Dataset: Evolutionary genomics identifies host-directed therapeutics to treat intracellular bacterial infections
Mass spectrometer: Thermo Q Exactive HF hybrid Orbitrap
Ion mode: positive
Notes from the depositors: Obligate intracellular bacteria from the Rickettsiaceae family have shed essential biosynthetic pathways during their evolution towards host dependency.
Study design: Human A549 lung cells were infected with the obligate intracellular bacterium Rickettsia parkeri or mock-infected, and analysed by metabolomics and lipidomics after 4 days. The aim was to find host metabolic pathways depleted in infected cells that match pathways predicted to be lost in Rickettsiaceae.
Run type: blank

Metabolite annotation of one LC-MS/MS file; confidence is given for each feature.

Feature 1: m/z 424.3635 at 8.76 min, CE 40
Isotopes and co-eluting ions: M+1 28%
59.0759:5 64.9783:6 74.9724:5 88.1129:100 89.0607:15 101.9141:6 133.0868:11 214.1793:6 239.1499:16[C10H23O6+] 301.7991:24
Result: Composition C22H50NO6+; not identified further. Likely class: Organooxygen compounds.

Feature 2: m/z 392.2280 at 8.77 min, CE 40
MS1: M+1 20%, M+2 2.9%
69.0344:11[C4H5O+] 113.0603:100[C6H9O2+]
Result: Ion C18H34NO8+, likely [M+NH4]+ of C18H30O8; structure open.
Ranked candidates for C18H30O8 [M+NH4]+: C=C(C)C(=O)OCCOCCOCCOCCOCCOC(=O)C(=C)C (53%); something else (47%)

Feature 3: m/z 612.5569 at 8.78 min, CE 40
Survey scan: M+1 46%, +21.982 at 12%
51.0250:20 57.0709:53[C4H9+] 69.0708:29[C5H9+] 83.0867:27[C6H11+] 95.0864:40[C7H11+] 124.9734:21 160.8157:23 170.8300:24 301.7959:100 313.2738:36 339.2920:39[C21H39O3+] 341.3080:32[C21H41O3+] 352.3000:23 577.5203:74
Result: diacylglycerol; DG 34:1; C37H70O5; [M+NH4]+.

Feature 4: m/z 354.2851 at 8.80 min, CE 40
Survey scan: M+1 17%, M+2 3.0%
57.0708:7[C4H9+] 59.0501:36[C3H7O+] 72.0819:5 87.0448:11[C4H7O2+] 103.0761:100[C5H11O2+] 163.1341:5[C8H19O3+] 301.8009:6
Result: Ion C17H40NO6+, likely [M+NH4]+ of C17H36O6; structure open. Likely class: Organooxygen compounds.
Ranked candidates for C17H36O6 [M+NH4]+: CCCCOCCOCCOCOCCOCCOCCCC (38%); something else (62%)

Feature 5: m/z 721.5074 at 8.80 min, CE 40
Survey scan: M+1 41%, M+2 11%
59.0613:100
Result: No confident match or formula.

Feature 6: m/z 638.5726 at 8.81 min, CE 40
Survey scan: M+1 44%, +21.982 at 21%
55.0553:16[C4H7+] 57.0345:4[C3H5O+] 57.0710:13[C4H9+] 60.0817:7 67.0553:13[C5H7+] 69.0708:20[C5H9+] 81.0707:14[C6H9+] 83.0864:15[C6H11+] 85.1019:5[C6H13+] 95.0866:16[C7H11+] 97.1017:7[C7H13+] 102.1285:100 135.1182:4[C10H15+] 282.2794:9 301.8020:12 310.3076:5 339.2915:37[C21H39O3+] 341.3044:6 366.3113:5 537.5353:7 603.5351:27
Result: Composition C39H76NO5+; not identified further. Likely class: Glycerolipids.

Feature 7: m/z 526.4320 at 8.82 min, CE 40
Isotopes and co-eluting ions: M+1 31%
51.9735:14 88.1130:22 89.0604:100 102.1290:23 112.8795:17 133.0866:70 177.1129:26 301.7777:49 319.3559:16 327.2031:98[C14H31O8+] 350.9272:16 416.6557:19
Result: Composition C27H60NO8+; not identified further. Likely class: Organooxygen compounds.

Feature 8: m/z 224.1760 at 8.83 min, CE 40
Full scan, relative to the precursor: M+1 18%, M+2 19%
80.9491:6 95.0615:9[C5H7N2+] 96.0694:12 107.9678:4 175.0158:3 179.1551:13[C11H19N2+] 207.1496:70[C12H19N2O+] 224.1767:100[precursor]
Result: Composition C12H22N3O+; not identified further.

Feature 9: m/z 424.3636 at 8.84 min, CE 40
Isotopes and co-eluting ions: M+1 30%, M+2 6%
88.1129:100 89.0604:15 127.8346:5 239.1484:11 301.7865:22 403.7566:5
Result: Composition C22H50NO6+; not identified further. Likely class: Organooxygen compounds.

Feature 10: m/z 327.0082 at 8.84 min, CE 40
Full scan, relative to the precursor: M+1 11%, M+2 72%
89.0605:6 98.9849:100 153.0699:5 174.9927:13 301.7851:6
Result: Composition C9H19Cl3O4P+; not identified further. Likely class: Organic phosphoric acids and derivatives.
Ranked candidates for C9H18Cl3O4P [M+H]+: Tris(1-chloro-2-propyl)phosphate, CC(CCl)OP(=O)(OC(C)CCl)OC(C)CCl (28%); bis(1-chloropropan-2-yl) 2-chloropropyl phosphate, CC(Cl)COP(=O)(OC(C)CCl)OC(C)CCl (5%); Tris(2-chloropropyl) phosphate, CC(Cl)COP(=O)(OCC(C)Cl)OCC(C)Cl (4%); something else (63%)

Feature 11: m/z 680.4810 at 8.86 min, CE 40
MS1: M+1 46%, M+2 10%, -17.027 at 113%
56.9035:12 57.0708:59[C4H9+] 60.0283:11 88.1128:100 102.1285:14 223.0471:17 251.0487:14[C12H12O4P+] 301.8092:29 327.0776:76 333.9442:12 340.9404:14 383.1419:57[C22H24O4P+] 439.2036:87 470.1516:14 495.2659:87 551.3303:34[C34H48O4P+] 607.3948:51[C38H56O4P+] 663.4571:46[C42H64O4P+]
Result: Composition C42H67NO4P+; not identified further. This ion alone may not settle the call.

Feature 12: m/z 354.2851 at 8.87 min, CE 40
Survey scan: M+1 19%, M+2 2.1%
55.0553:4[C4H7+] 57.0707:7[C4H9+] 59.0501:37[C3H7O+] 72.0818:4 87.0448:12[C4H7O2+] 103.0761:100[C5H11O2+] 175.1334:4[C9H19O3+]
Result: Ion C17H40NO6+, likely [M+NH4]+ of C17H36O6; structure open. Likely class: Organooxygen compounds.
Ranked candidates for C17H36O6 [M+NH4]+: CCCCOCCOCCOCOCCOCCOCCCC (38%); something else (62%)

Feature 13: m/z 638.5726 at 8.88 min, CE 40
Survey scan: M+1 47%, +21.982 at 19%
55.0552:16[C4H7+] 57.0709:12[C4H9+] 67.0551:11[C5H7+] 69.0709:14[C5H9+] 71.0863:6[C5H11+] 74.0973:6 81.0708:16[C6H9+] 83.0867:11[C6H11+] 95.0863:16[C7H11+] 97.1023:9[C7H13+] 102.1285:100 121.1016:8[C9H13+] 152.1955:5 282.2809:15[C18H36NO+] 297.7901:5 301.7779:13 310.3119:12[C20H40NO+] 329.2752:5 339.2904:37 378.7815:5 397.8898:5 537.5327:7 603.5316:27
Result: Composition C39H76NO5+; not identified further. Likely class: Glycerolipids.

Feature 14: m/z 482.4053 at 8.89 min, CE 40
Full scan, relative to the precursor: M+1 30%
80.9492:10 89.0606:100 110.1043:10 133.0870:47 177.1132:16 279.0506:12 283.1761:85[C12H27O7+] 301.7807:22 301.8134:13 446.2423:11
Result: Ion C25H56NO7+, likely [M+NH4]+ of C25H52O7; structure open. Likely class: Organooxygen compounds.
Ranked candidates for C25H52O7 [M+NH4]+: CCCCCCCCCCCCCOCCOCCOCCOCCOCCOCCO (28%); CCCCCCCCCCCC(C)OCCOCCOCCOCCOCCOCCO (in silico) (6%); something else (66%)

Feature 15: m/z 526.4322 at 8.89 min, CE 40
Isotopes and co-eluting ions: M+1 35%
64.9520:13 80.0909:14 89.0606:100 107.0520:13 129.0193:13[C5H5O4+] 133.0864:70 174.1359:14 177.1135:20 301.7831:53 327.2032:80[C14H31O8+]
Result: Ion C27H60NO8+, likely [M+NH4]+ of C27H56O8; structure open. Likely class: Organooxygen compounds.
Ranked candidates for C27H56O8 [M+NH4]+: CCCCCCCCCCCCCOCCOCCOCCOCCOCCOCCOCCO (19%); CCCCCCCCCCCC(C)OCCOCCOCCOCCOCCOCCOCCO (in silico) (10%); something else (71%)

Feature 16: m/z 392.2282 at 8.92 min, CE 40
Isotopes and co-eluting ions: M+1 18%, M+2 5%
69.0343:11[C4H5O+] 113.0603:100[C6H9O2+]
Result: Ion C18H34NO8+, likely [M+NH4]+ of C18H30O8; structure open.
Ranked candidates for C18H30O8 [M+NH4]+: C=C(C)C(=O)OCCOCCOCCOCCOCCOC(=O)C(=C)C (53%); something else (47%)

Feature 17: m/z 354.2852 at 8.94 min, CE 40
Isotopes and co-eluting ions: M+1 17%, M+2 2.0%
57.0709:7[C4H9+] 59.0501:38[C3H7O+] 72.0819:5 87.0449:14[C4H7O2+] 103.0761:100[C5H11O2+] 119.0714:4[C5H11O3+]
Result: Ion C17H40NO6+, likely [M+NH4]+ of C17H36O6; structure open. Likely class: Organooxygen compounds.
Ranked candidates for C17H36O6 [M+NH4]+: CCCCOCCOCCOCOCCOCCOCCCC (38%); something else (62%)

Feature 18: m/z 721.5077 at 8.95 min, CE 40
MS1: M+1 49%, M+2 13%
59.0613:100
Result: No confident match or formula.

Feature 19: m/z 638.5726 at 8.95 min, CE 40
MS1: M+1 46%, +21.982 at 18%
55.0555:11[C4H7+] 57.0345:5[C3H5O+] 57.0710:10[C4H9+] 60.0819:11 67.0553:12[C5H7+] 69.0708:19[C5H9+] 71.0867:6[C5H11+] 74.0976:8 79.0552:5[C6H7+] 81.0711:13[C6H9+] 83.0864:10[C6H11+] 93.0708:5[C7H9+] 95.0863:9[C7H11+] 102.1284:100 109.1017:5[C8H13+] 140.9033:4 156.0992:4 282.2807:14[C18H36NO+] 301.8070:14 332.9687:4 337.2769:4[C21H37O3+] 339.2890:29 341.3048:7 603.5366:22 613.5559:5
Result: Composition C39H76NO5+; not identified further. Likely class: Glycerolipids.

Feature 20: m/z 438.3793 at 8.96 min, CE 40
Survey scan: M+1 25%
85.1025:16[C6H13+] 89.0604:92 102.1285:100 105.9375:16 113.0603:30[C6H9O2+] 133.0866:40 143.9690:17 197.1564:14 239.1489:73 293.1950:20 301.7909:42
Result: Composition C23H52NO6+; not identified further. Likely class: Organooxygen compounds.

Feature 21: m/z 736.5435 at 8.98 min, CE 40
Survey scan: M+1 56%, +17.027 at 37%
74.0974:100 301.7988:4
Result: Not annotated.

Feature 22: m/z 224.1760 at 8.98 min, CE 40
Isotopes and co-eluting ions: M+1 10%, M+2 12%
80.9490:7 95.0614:9[C5H7N2+] 96.0692:13 109.0769:6[C6H9N2+] 168.1841:3 179.1548:14[C11H19N2+] 207.1497:80[C12H19N2O+] 224.1767:100[precursor]
Result: Composition C12H22N3O+; not identified further.
